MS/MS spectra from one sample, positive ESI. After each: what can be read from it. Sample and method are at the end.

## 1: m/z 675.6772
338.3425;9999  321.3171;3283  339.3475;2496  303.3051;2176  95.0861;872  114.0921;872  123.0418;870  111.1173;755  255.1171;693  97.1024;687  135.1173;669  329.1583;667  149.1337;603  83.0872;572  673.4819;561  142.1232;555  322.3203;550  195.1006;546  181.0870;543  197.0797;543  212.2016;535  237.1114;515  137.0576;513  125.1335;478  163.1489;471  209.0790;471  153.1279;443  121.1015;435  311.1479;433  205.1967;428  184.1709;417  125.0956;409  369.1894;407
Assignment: The ion is C44H87N2O2+. Class: Fatty Acyls. RT 6.8 min.
Fragment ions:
- 95.0861 C7H11+
- 97.1024 C7H13+
- 111.1173 C8H15+
- 114.0921 C6H12NO+
- 121.1015 C9H13+
- 125.0956 C8H13O+
- 125.1335 C9H17+
- 135.1173 C10H15+
- 142.1232 C8H16NO+
- 149.1337 C11H17+
- 153.1279 C10H17O+
- 163.1489 C12H19+
- 184.1709 C11H22NO+
- 205.1967 C15H25+
- 212.2016 C13H26NO+
- 303.3051 C22H39+
- 321.3171 C22H41O+
- 338.3425 C22H44NO+

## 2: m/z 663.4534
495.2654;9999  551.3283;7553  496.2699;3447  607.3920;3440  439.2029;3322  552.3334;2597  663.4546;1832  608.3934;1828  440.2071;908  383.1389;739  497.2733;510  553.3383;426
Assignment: Level 2: Tris(2,4-di-tert-butylphenyl)phosphate | C42H63O4P | [M+H]+ | CC(C)(C)c1ccc(OP(=O)(Oc2ccc(C(C)(C)C)cc2C(C)(C)C)Oc2ccc(C(C)(C)C)cc2C(C)(C)C)c(C(C)(C)C)c1. Compound class: Organic acids and derivatives > Organic phosphoric acids and derivatives. RT 8.6 min.
Fragment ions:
- 439.2029 C26H32O4P+
- 495.2654 C30H40O4P+
- 551.3283 C34H48O4P+
- 607.3920 C38H56O4P+
- 663.4546 precursor

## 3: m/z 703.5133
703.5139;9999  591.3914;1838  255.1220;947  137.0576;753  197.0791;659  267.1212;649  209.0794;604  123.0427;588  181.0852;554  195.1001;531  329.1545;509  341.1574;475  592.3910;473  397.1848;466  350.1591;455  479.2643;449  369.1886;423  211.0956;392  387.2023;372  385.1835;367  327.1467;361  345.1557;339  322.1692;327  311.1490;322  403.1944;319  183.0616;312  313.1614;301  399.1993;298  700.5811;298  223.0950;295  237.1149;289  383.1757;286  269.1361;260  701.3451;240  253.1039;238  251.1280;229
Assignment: No confident match or formula. RT 8.5 min.

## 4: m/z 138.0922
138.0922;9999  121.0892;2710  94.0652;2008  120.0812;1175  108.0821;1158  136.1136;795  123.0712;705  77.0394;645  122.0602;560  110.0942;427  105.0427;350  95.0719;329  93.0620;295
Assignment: C8H12NO+; most likely C8H11NO as [M+H]+. No structure assigned. RT 9.1 min.
Fragment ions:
- 77.0394 C6H5+
- 94.0652 C6H8N+
- 108.0821 C7H10N+
- 120.0812 C8H10N+
- 121.0892 C8H11N+•
- 122.0602 C7H8NO+
- 138.0922 precursor

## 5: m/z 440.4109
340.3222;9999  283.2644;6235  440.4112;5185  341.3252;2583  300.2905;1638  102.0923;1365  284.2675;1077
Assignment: C27H54NO3+; most likely C27H53NO3 as [M+H]+. No structure assigned. RT 5.2 min.
Fragment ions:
- 102.0923 C5H12NO+
- 283.2644 C18H35O2+
- 300.2905 C18H38NO2+
- 340.3222 C21H42NO2+
- 440.4112 precursor
Ranked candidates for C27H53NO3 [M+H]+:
- CCCCCCCCCCCCCCCC(=O)OCCN1C(C)(C)CC(O)CC1(C)C (in silico): 0.20
- none of these: 0.80

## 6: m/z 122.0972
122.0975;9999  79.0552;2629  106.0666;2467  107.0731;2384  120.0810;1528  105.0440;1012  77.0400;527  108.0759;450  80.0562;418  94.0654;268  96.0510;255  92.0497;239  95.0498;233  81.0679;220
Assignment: C8H12N+; most likely C8H11N as [M+H]+. No structure assigned. RT 6.9 min.
Fragment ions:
- 77.0400 C6H5+
- 79.0552 C6H7+
- 92.0497 C6H6N+
- 94.0654 C6H8N+
- 106.0666 C7H8N+
- 107.0731 C7H9N+•
- 122.0975 precursor
Ranked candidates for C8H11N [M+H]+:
- 2,4,6-Trimethylpyridine, Cc1cc(C)nc(C)c1: 0.21
- 3,5-Xylidine, Cc1cc(C)cc(N)c1: 0.04
- 2,3-Xylidine, Cc1cccc(N)c1C: 0.03
- 2,4-Dimethylaniline, Cc1ccc(N)c(C)c1: 0.03
- none of these: 0.69

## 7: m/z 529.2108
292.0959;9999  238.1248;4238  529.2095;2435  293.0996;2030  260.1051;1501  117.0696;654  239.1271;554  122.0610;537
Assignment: Level 3: C32H30N2O4 | [M+Na]+ | Asperphenamate or isomer | O=C(NC(COC(=O)C(Cc1ccccc1)NC(=O)c1ccccc1)Cc1ccccc1)c1ccccc1. Class: Organic acids and derivatives / Carboxylic acids and derivatives. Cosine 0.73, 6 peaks. RT 5.0 min.
Fragment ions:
- 117.0696 C9H9+
- 122.0610 C7H8NO+
- 238.1248 C16H16NO+
- 260.1051 C16H15NNaO+
- 292.0959 C16H15NNaO3+
- 529.2095 precursor

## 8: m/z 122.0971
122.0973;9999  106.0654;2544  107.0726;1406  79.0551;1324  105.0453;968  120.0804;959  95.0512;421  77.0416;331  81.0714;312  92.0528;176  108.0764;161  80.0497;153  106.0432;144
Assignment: The ion is C8H12N+. Class: Pyridines and derivatives. RT 7.6 min.
Fragment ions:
- 79.0551 C6H7+
- 80.0497 C5H6N+
- 81.0714 C6H9+
- 106.0654 C7H8N+
- 107.0726 C7H9N+•
- 122.0973 precursor

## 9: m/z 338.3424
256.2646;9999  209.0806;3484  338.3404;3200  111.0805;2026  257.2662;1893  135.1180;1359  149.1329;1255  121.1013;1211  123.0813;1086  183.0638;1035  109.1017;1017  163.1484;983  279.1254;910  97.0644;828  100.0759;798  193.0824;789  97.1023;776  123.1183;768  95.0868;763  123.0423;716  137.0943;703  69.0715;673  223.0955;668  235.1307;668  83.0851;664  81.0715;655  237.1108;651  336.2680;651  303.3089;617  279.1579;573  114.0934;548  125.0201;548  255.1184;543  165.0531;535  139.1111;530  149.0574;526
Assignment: The ion is C22H44NO+. RT 6.8 min.
Fragment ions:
- 83.0851 C6H11+
- 95.0868 C7H11+
- 97.0644 C6H9O+
- 97.1023 C7H13+
- 100.0759 C5H10NO+
- 109.1017 C8H13+
- 111.0805 C7H11O+
- 121.1013 C9H13+
- 123.0813 C8H11O+
- 123.1183 C9H15+
- 135.1180 C10H15+
- 149.1329 C11H17+
- 163.1484 C12H19+
- 256.2646 C16H34NO+
- 338.3404 precursor

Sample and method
MS platform: impact HD
Preparation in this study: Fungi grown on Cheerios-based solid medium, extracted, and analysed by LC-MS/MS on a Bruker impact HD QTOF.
Medium: Cheerios-based medium
Run type: medium control
Material: fungal culture extract
Data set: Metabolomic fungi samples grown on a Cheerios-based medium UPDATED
Tags: Metabolomic, fungi, Microbes, Cheerios
